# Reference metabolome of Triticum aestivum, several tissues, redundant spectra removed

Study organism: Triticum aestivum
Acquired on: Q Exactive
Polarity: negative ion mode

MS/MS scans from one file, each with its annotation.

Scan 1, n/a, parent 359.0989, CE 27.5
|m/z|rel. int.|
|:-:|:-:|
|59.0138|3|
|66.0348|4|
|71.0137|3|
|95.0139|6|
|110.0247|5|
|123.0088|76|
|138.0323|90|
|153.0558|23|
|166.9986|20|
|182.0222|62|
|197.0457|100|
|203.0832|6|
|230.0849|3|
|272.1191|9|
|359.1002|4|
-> Likely formula C15H20O10 ([M-H]-, ion C15H19O10-). Class: Tannins.

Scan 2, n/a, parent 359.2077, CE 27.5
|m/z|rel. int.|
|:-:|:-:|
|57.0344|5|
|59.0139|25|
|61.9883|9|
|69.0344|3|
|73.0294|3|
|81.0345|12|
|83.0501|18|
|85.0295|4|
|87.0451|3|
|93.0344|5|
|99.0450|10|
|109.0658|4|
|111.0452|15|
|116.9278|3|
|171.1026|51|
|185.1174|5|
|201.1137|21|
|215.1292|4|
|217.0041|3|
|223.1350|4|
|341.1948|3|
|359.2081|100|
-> The ion is C18H31O7-.

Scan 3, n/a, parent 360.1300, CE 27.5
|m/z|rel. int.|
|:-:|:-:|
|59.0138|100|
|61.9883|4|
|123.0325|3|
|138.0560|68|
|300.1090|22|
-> Tentative composition C15H22NO9-.

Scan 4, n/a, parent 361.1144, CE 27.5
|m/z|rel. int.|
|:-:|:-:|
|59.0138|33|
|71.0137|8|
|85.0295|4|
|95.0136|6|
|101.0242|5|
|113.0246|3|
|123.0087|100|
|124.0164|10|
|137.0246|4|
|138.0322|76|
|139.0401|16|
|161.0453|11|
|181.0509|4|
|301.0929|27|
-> The ion is C15H21O10-. Class: Organooxygen compounds.

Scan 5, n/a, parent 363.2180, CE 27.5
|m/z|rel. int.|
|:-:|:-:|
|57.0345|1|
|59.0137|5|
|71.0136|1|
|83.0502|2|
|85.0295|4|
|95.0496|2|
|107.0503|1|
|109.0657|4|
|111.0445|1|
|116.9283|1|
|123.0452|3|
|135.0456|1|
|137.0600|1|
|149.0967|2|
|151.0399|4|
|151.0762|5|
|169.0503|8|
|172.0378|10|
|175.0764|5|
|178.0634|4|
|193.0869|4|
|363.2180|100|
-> Likely formula C21H32O5 ([M-H]-, ion C21H31O5-).
Structure candidates for C21H32O5 [M-H]-, most likely first: CC(C)=CCCC(C)=CC1CC(C)(O)C(CC2=C(O)CCC(O)C2=O)O1 17% | none of these 83%

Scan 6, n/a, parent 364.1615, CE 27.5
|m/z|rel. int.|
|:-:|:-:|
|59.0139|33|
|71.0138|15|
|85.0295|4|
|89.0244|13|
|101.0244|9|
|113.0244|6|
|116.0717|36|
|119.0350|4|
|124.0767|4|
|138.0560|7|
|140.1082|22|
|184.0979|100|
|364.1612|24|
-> The ion is C15H26NO9-.

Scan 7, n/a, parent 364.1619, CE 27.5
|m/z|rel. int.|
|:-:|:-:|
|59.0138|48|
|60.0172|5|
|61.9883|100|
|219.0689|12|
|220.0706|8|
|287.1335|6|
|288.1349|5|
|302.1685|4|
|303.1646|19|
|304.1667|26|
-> Unassigned.

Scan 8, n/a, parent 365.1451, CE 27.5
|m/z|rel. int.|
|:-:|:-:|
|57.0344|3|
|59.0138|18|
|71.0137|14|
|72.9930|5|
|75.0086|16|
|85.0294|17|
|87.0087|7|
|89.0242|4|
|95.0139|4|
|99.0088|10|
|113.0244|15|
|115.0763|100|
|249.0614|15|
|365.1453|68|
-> Likely formula C15H26O10 ([M-H]-, ion C15H25O10-). Class: Fatty Acyls.
